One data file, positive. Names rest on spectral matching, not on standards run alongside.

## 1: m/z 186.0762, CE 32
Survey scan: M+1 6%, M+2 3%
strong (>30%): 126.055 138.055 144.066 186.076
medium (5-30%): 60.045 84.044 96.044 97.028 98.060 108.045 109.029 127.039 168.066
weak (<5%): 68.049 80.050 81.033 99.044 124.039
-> Composition C8H12NO4+; not identified further. Likely class: Organooxygen compounds. Possibly formed in the source. Estimated probability 1.00. tR 0.7 min.
Annotated peaks: 60.045 C2H6NO+; 84.044 C4H6NO+; 96.044 C5H6NO+ (loss of C3H6O3); 97.028 C5H5O2+ (loss of C3H7NO2); 98.060 C5H8NO+ (loss of C3H4O3); 108.045 C6H6NO+ (loss of C2H6O3); 109.029 C6H5O2+ (loss of C2H7NO2); 126.055 C6H8NO2+ (loss of C2H4O2); 127.039 C6H7O3+ (loss of C2H5NO); 138.055 C7H8NO2+ (loss of CH4O2); 144.066 C6H10NO3+ (loss of C2H2O); 168.066 C8H10NO3+ (loss of H2O); 186.076 precursor

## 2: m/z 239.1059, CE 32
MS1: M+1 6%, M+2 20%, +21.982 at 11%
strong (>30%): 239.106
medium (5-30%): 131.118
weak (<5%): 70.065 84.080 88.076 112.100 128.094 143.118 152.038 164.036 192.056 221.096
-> Level 2: 4-(2-Hydroxyethyl)-1-piperazineethanesulfonic acid | C8H18N2O4S | [M+H]+ | O=S(=O)([O-])CCN1CC[NH+](CCO)CC1. Belongs to Diazinanes. tR 0.7 min.
Annotated peaks: 70.065 C4H8N+; 84.080 C5H10N+; 88.076 C4H10NO+; 131.118 C6H15N2O+; 143.118 C7H15N2O+ (loss of CH4O3S); 152.038 C4H10NO3S+ (loss of C4H9NO); 221.096 C8H17N2O3S+ (loss of H2O); 239.106 precursor

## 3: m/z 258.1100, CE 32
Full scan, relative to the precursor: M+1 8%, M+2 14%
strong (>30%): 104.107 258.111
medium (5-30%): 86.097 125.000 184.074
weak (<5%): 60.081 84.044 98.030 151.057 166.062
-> Glycero-3-phosphocholine, C8H20NO6P, [M+H]+, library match (level 2). SMILES C[N+](C)(C)CCOP(=O)([O-])OCC(O)CO. tR 0.7 min.
Annotated peaks: 60.081 C3H10N+; 86.097 C5H12N+; 104.107 C5H14NO+; 125.000 C2H6O4P+; 184.074 C5H15NO4P+ (loss of C3H6O2); 258.111 precursor

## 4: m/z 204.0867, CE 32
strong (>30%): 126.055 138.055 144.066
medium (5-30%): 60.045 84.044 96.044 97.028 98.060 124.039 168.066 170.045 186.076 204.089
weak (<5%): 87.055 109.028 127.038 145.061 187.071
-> Composition C8H14NO5+; not identified further. Likely class: Organooxygen compounds. Estimated probability 1.00. tR 0.7 min.
Annotated peaks: 60.045 C2H6NO+; 84.044 C4H6NO+; 96.044 C5H6NO+; 97.028 C5H5O2+; 98.060 C5H8NO+; 109.028 C6H5O2+ (loss of C2H9NO3); 124.039 C6H6NO2+ (loss of C2H8O3); 126.055 C6H8NO2+ (loss of C2H6O3); 127.038 C6H7O3+ (loss of C2H7NO2); 138.055 C7H8NO2+ (loss of CH6O3); 144.066 C6H10NO3+ (loss of C2H4O2); 168.066 C8H10NO3+ (loss of 2 H2O); 170.045 C7H8NO4+ (loss of CH6O); 186.076 C8H12NO4+ (loss of H2O); 204.089 precursor

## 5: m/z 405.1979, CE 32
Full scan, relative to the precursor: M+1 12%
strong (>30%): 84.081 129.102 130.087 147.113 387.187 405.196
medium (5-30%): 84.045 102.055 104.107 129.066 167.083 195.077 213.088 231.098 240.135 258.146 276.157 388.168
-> C16H29N4O8+; most likely C16H28N4O8 as [M+H]+. No structure assigned. Estimated probability 0.99. tR 0.6 min.
Annotated peaks: 84.045 C4H6NO+; 84.081 C5H10N+; 102.055 C4H8NO2+; 104.107 C5H14NO+; 129.066 C5H9N2O2+; 129.102 C6H13N2O+; 130.087 C6H12NO2+; 147.113 C6H15N2O2+; 195.077 C9H11N2O3+; 213.088 C9H13N2O4+; 231.098 C9H15N2O5+; 240.135 C11H18N3O3+; 387.187 C16H27N4O7+ (loss of H2O); 405.196 precursor

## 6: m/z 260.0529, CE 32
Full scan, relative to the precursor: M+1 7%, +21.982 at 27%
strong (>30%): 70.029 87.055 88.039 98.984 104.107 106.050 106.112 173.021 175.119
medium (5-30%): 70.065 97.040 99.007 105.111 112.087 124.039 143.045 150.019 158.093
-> C6H15NO8P+; most likely C6H14NO8P as [M+H]+. No structure assigned. Estimated probability 0.98. tR 0.7 min.
Ranked candidates for C6H14NO8P [M+H]+: glycero-3-phosphoserine, NC(COP(=O)(O)OCC(O)CO)C(=O)O (0.48); NC(COP(=O)(O)OC(CO)CO)C(=O)O (0.08); something else (0.44)
Annotated peaks: 70.029 C3H4NO+; 70.065 C4H8N+; 88.039 C3H6NO2+; 98.984 H4O4P+; 99.007 C4H3O3+; 104.107 C5H14NO+; 106.050 C3H8NO3+; 124.039 C6H6NO2+; 173.021 C3H10O6P+ (loss of C3H5NO2)

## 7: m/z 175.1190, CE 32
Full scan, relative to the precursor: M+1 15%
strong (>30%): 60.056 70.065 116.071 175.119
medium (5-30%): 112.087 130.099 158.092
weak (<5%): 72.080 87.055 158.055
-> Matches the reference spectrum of Arginine. Formula C6H14N4O2, ion [M+H]+, structure O=C(O)C(N)CCCNC(=N)N. tR 0.6 min.
Annotated peaks: 70.065 C4H8N+; 72.080 C4H10N+; 112.087 C5H10N3+ (loss of CH5NO2); 116.071 C5H10NO2+ (*CCCC(N)C(=O)O); 130.099 C5H12N3O+ (loss of CH3NO); 158.092 C6H12N3O2+ (loss of NH3); 175.119 precursor

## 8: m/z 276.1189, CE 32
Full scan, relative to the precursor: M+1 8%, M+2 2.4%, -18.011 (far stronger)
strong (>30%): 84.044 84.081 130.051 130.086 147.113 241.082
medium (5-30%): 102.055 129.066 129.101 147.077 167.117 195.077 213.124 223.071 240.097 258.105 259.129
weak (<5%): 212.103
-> C10H18N3O6+; most likely C10H17N3O6 as [M+H]+. No structure assigned. Estimated probability 0.99. tR 0.7 min.
Annotated peaks: 84.044 C4H6NO+; 84.081 C5H10N+; 102.055 C4H8NO2+; 129.066 C5H9N2O2+; 129.101 C6H13N2O+; 130.051 C5H8NO3+; 130.086 C6H12NO2+; 147.077 C5H11N2O3+; 147.113 C6H15N2O2+; 167.117 C9H15N2O+; 195.077 C9H11N2O3+ (loss of CH7NO3); 212.103 C9H14N3O3+ (loss of CH2O2 + H2O); 223.071 C10H11N2O4+ (loss of 2 H2O + NH3); 240.097 C10H14N3O4+ (loss of 2 H2O); 241.082 C10H13N2O5+ (loss of H2O + NH3)

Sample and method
Sample origin: Homo sapiens
Mass spectrometer: Thermo Q Exactive HF-X Orbitrap
Study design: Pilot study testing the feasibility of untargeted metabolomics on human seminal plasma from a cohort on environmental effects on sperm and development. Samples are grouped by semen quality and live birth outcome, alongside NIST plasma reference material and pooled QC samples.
Run details: birth outcome: Live birth; material: seminal plasma; clinical group: normal semen quality; seminal quality: NSQ; chromatography: Reversed phase; Acquity UPLC HSS T3 C18 (100 x 2.1mm, 1.8um)
Title: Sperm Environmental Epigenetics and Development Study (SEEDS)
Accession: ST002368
